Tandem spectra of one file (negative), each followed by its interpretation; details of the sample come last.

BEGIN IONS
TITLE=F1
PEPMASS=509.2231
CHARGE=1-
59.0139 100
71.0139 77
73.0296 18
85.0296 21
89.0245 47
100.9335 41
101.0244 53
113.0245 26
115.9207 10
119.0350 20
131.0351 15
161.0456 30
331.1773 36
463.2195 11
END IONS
Composition C22H37O13-; not identified further. Estimated probability 1.00. RT = 409 s Energy setting: 60.

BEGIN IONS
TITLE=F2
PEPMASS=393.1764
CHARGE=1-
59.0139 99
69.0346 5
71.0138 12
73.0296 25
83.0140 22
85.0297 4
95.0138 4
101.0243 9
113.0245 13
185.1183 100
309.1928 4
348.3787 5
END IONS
Composition C17H29O10-; not identified further. Estimated probability 1.00. RT = 399 s Energy setting: 60.

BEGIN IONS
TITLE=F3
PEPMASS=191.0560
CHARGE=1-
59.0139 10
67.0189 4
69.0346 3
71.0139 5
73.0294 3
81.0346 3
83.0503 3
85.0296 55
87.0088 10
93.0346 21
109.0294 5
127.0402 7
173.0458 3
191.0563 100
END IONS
[M-H]-, C7H12O6, O=C(O)C1(O)CC(O)C(O)C(O)C1, Quinic acid [level 2]. RT = 397 s Energy setting: 60.

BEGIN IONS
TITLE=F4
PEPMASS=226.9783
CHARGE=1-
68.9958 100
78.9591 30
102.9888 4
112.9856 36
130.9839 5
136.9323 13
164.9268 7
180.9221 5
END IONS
Composition C4HF6O4-; not identified further. Class: Carboxylic acids and derivatives. Estimated probability 0.98. RT = 407 s Energy setting: 60.

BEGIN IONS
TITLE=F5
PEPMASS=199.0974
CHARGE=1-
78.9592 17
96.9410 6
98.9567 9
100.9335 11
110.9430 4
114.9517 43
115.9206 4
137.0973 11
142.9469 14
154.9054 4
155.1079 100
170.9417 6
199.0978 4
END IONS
Likely formula C10H16O4 ([M-H]-, ion C10H15O4-). Estimated probability 0.98. RT = 406 s Energy setting: 60.
Possible structures for C10H16O4 [M-H]- (probability): 2,7-dimethyloct-4-enedioic acid, CC(CC=CCC(C)C(=O)O)C(=O)O: 19% | 2,6R-Dimethyl-2E-octen-1,8-dioic acid, CC(=CCCC(C)CC(=O)O)C(=O)O: 6% | 2,4,6-trimethylhept-2-enedioic acid, CC(=CC(C)CC(C)C(=O)O)C(=O)O: 3% | none of these: 72%

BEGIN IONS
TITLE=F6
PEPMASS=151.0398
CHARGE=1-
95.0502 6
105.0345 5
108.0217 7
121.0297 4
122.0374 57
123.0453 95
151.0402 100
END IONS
Composition C8H7O3-; not identified further. Estimated probability 1.00. RT = 408 s Energy setting: 60.

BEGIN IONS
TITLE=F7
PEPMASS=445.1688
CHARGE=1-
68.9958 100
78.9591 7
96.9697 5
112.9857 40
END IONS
Composition C18H30NaO11-; not identified further. Another ion of the same compound would help confirm this. Estimated probability 0.96. RT = 400 s Energy setting: 60.

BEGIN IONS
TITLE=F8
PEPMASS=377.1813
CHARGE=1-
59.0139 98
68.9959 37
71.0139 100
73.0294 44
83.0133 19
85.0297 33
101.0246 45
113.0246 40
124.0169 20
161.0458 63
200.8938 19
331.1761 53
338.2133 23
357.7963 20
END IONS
Composition C17H29O9-; not identified further. Estimated probability 1.00. RT = 402 s Energy setting: 60.

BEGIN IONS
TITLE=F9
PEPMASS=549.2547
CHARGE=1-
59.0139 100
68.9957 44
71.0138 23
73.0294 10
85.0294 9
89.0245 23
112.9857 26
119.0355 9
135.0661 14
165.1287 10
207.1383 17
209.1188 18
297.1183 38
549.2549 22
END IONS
Likely formula C25H42O13 ([M-H]-, ion C25H41O13-). Estimated probability 0.96. RT = 406 s Energy setting: 60.

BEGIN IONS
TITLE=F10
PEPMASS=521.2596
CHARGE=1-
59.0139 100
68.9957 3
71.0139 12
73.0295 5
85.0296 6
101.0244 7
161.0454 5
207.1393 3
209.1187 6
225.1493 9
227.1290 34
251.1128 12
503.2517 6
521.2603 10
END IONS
Likely formula C24H42O12 ([M-H]-, ion C24H41O12-). Estimated probability 0.98. RT = 405 s Energy setting: 60.

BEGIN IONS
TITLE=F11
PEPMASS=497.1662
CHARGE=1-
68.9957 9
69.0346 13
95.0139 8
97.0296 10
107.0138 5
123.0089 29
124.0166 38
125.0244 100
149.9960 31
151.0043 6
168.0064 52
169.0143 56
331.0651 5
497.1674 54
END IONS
[M-H]- of C23H30O12. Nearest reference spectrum cypellocarpin A, CC(C)(O)C1CC=C(C(=O)OCC2OC(Oc3cc(C(=O)O)cc(O)c3O)C(O)C(O)C2O)CC1; the fit is partial, so an isomer is as likely. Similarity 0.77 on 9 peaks. RT = 406 s Energy setting: 60.

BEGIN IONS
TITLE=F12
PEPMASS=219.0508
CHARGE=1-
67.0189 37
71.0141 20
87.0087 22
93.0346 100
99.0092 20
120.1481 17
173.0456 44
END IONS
Composition C8H11O7-; not identified further. Estimated probability 1.00. RT = 400 s Energy setting: 60.

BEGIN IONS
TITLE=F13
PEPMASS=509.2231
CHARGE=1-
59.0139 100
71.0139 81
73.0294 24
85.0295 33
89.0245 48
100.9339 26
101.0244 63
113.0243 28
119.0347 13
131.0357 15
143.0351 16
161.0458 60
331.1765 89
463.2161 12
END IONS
Composition C22H37O13-; not identified further. Estimated probability 1.00. RT = 400 s Energy setting: 60.

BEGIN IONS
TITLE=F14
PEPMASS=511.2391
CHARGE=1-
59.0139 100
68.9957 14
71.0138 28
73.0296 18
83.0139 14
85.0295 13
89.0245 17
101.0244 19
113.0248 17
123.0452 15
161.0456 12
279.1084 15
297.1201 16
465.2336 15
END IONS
Composition C22H39O13-; not identified further. Estimated probability 1.00. RT = 394 s Energy setting: 60.

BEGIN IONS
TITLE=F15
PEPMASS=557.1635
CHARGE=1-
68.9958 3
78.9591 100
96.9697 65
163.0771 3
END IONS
No confident match or formula. RT = 407 s Energy setting: 60.

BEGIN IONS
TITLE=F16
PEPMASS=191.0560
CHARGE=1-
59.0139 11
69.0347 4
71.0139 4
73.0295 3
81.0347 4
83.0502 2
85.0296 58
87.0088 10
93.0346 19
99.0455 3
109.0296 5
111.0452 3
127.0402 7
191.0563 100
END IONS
Quinic acid, C7H12O6, [M-H]-, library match (level 2). SMILES OC1(C(=O)O)CC(O)C(O)C(O)C1 A positional isomer or stereoisomer could give the same spectrum. RT = 406 s Energy setting: 60.

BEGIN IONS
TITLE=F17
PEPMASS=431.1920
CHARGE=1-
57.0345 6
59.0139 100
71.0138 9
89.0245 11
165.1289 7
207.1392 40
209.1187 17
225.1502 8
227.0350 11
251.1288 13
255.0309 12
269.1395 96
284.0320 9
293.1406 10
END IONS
Composition C20H31O10-; not identified further. Estimated probability 1.00. RT = 402 s Energy setting: 60.

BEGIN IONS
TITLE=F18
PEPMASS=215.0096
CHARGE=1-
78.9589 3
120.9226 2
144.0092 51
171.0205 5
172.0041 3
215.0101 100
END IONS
Likely formula C10H4N2O4 ([M-H]-, ion C10H3N2O4-). Estimated probability 0.99. RT = 407 s Energy setting: 60.
Possible structures for C10H4N2O4 [M-H]- (probability): pyrrolo[3,4-f]isoindole-1,3,5,7-tetrone, O=c1[nH]c(=O)c2cc3c(=O)[nH]c(=O)c3cc12: 49% | pyrrolo[3,4-e]isoindole-1,3,6,8-tetrone, O=c1[nH]c(=O)c2c1ccc1c(=O)[nH]c(=O)c12: 11% | 3,5-diiminofuro[3,4-f][2]benzofuran-1,7-dione, N=c1oc(=O)c2cc3c(=O)oc(=N)c3cc12: 4% | none of these: 36%

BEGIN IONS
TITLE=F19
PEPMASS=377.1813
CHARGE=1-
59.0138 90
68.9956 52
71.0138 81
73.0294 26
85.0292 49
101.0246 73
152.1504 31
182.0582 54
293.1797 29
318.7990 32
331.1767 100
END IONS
Composition C17H29O9-; not identified further. Estimated probability 1.00. RT = 393 s Energy setting: 60.

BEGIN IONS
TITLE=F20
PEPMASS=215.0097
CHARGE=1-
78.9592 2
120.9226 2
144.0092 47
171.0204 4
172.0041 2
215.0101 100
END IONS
Likely formula C10H4N2O4 ([M-H]-, ion C10H3N2O4-). Estimated probability 0.99. RT = 397 s Energy setting: 60.
Possible structures for C10H4N2O4 [M-H]- (probability): pyrrolo[3,4-f]isoindole-1,3,5,7-tetrone, O=c1[nH]c(=O)c2cc3c(=O)[nH]c(=O)c3cc12: 49% | pyrrolo[3,4-e]isoindole-1,3,6,8-tetrone, O=c1[nH]c(=O)c2c1ccc1c(=O)[nH]c(=O)c12: 11% | 3,5-diiminofuro[3,4-f][2]benzofuran-1,7-dione, N=c1oc(=O)c2cc3c(=O)oc(=N)c3cc12: 4% | none of these: 36%

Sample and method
Mass spectrometer: Thermo Q Exactive Orbitrap
Run type: pooled QC
Method: negative mode
Sample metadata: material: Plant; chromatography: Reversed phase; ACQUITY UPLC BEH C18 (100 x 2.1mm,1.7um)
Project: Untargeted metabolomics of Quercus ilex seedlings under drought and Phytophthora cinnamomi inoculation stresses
